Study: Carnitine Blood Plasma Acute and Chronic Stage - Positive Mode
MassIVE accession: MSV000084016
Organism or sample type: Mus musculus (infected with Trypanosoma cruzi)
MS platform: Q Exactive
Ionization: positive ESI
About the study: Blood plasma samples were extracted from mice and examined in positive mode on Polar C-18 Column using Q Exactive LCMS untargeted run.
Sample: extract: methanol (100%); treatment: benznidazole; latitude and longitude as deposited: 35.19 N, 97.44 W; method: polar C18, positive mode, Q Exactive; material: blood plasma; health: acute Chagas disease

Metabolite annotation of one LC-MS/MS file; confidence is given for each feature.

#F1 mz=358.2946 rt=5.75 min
60.082 | 93 [C3H10N+]
85.029 | 999 [C4H5O2+]
299.221 | 58
342.194 | 79
358.296 | 508 [C20H40NO4+ precursor]
ID: Composition C20H40NO4+; not identified further. Confidence 1.00.

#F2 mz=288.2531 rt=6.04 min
57.071 | 200 [C4H9+]
70.066 | 283 [C4H8N+]
71.086 | 40 [C5H11+]
81.071 | 40 [C6H9+]
88.076 | 603 [C4H10NO+]
106.087 | 999 [C4H12NO2+]
113.060 | 60
114.063 | 45
227.201 | 75 [C14H27O2+]
236.897 | 53
240.876 | 42
264.891 | 67
270.279 | 42
288.254 | 245 [C16H34NO3+ precursor]
ID: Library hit: Lauryl diethanolamide; C16H33NO3; [M+H]+; CCCCCCCCCCCC(=O)N(CCO)CCO. Branching and double-bond position are not determined by this spectrum.

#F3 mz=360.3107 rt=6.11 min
57.071 | 94 [C4H9+]
70.066 | 376
88.076 | 455
88.109 | 49
91.064 | 50
102.092 | 286
135.117 | 71 [C10H15+]
191.180 | 63 [C14H23+]
298.310 | 999 [C19H40NO+]
337.206 | 92
ID: Composition C20H42NO4+; not identified further. Confidence 0.98.

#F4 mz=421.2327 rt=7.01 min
57.071 | 6
86.097 | 29
98.985 | 9
125.000 | 8
141.089 | 6 [C6H14NaO2+]
146.982 | 134 [C2H5NaO4P+]
155.010 | 6
203.044 | 9 [C6H13NaO4P+]
221.055 | 50 [C6H15NaO5P+]
321.143 | 115 [C12H27NaO6P+]
421.232 | 999 [C18H39NaO7P+ precursor]
ID: [M+Na]+ of Tri(butoxyethyl)phosphate (C18H39O7P); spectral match. CCCCOCCOP(=O)(OCCOCCCC)OCCOCCCC

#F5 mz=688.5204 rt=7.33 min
87.045 | 120 [C4H7O2+]
89.060 | 999 [C4H9O2+]
130.087 | 38
131.070 | 34
133.086 | 706 [C6H13O3+]
177.112 | 211 [C8H17O4+]
184.073 | 40
221.138 | 44 [C10H21O5+]
283.175 | 41 [C12H27O7+]
503.307 | 246 [C22H47O12+]
ID: Likely formula C34H70O12 ([M+NH4]+, ion C34H74NO12+). Confidence 0.89.
Possible structures for C34H70O12 [M+NH4]+ (probability): CCCCCCCCCCCCOCCOCCOCCOCCOCCOCCOCCOCCOCCOCCOCCO (0.36) | CCCCCCCCCCC(C)OCCOCCOCCOCCOCCOCCOCCOCCOCCOCCOCCO (in silico) (0.04) | something else (0.60)

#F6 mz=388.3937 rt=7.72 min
58.066 | 354 [C3H8N+]
91.055 | 922 [C7H7+]
296.331 | 249 [C20H42N+]
388.393 | 999 [C27H50N+ precursor]
ID: Composition C27H50N+; not identified further. Confidence 1.00.

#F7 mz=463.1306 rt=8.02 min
73.048 | 121
91.058 | 259 [C4H11S+]
149.045 | 61
167.056 | 90
223.063 | 497 [C14H9NO2+•]
225.043 | 894
227.022 | 307
266.999 | 62
281.053 | 52
283.031 | 223
285.010 | 87
297.083 | 81
299.061 | 999
355.070 | 212 [C19H10F3N2O2+]
ID: Composition C23H22F3N2O3S+; not identified further. Confidence 0.92.

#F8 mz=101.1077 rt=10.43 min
56.050 | 54 [C3H6N+]
58.066 | 50 [C3H8N+]
59.061 | 999 [C2H7N2+]
60.045 | 56
101.108 | 102 [C5H13N2+ precursor]
ID: Likely formula C5H12N2 ([M+H]+, ion C5H13N2+). Confidence 0.94.

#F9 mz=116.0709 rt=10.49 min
55.055 | 111 [C4H7+]
56.050 | 95 [C3H6N+]
58.066 | 176 [C3H8N+]
60.045 | 378 [C2H6NO+]
70.066 | 999 [C4H8N+]
71.050 | 107 [C4H7O+]
71.061 | 171
72.056 | 70
72.081 | 389 [C4H10N+]
74.061 | 124 [C3H8NO+]
88.076 | 88 [C4H10NO+]
98.097 | 132
99.092 | 86
116.071 | 255 [C5H10NO2+ precursor]
ID: Composition C5H10NO2+; not identified further. Confidence 1.00.

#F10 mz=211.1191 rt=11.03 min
55.055 | 267 [C4H7+]
56.050 | 457 [C3H6N+]
67.055 | 251 [C5H7+]
81.070 | 274 [C6H9+]
83.061 | 319 [C4H7N2+]
95.086 | 464 [C7H11+]
97.076 | 328 [C5H9N2+]
109.102 | 255
110.071 | 384 [C5H8N3+]
112.087 | 387 [C5H10N3+]
122.071 | 285 [C6H8N3+]
124.087 | 999 [C6H10N3+]
165.114 | 582 [C8H13N4+]
211.119 | 408 [C9H15N4O2+ precursor]
ID: Ion formula probably C9H15N4O2+. This ion alone may not settle the call. Confidence 0.62.

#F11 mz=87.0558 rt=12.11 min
59.061 | 900 [C2H7N2+]
60.045 | 458 [C2H6NO+]
69.035 | 40
70.066 | 853
87.056 | 999 [C3H7N2O+ precursor]
ID: Likely formula C3H6N2O ([M+H]+, ion C3H7N2O+). Confidence 0.95.
Possible structures for C3H6N2O [M+H]+ (probability): N-methanimidoyl-N-methylformamide, CN(C=N)C=O (0.36) | 3-aminoazetidin-2-one, NC1CNC1=O (0.07) | N-(methyliminomethyl)formamide, CN=CNC=O (0.05) | something else (0.52)
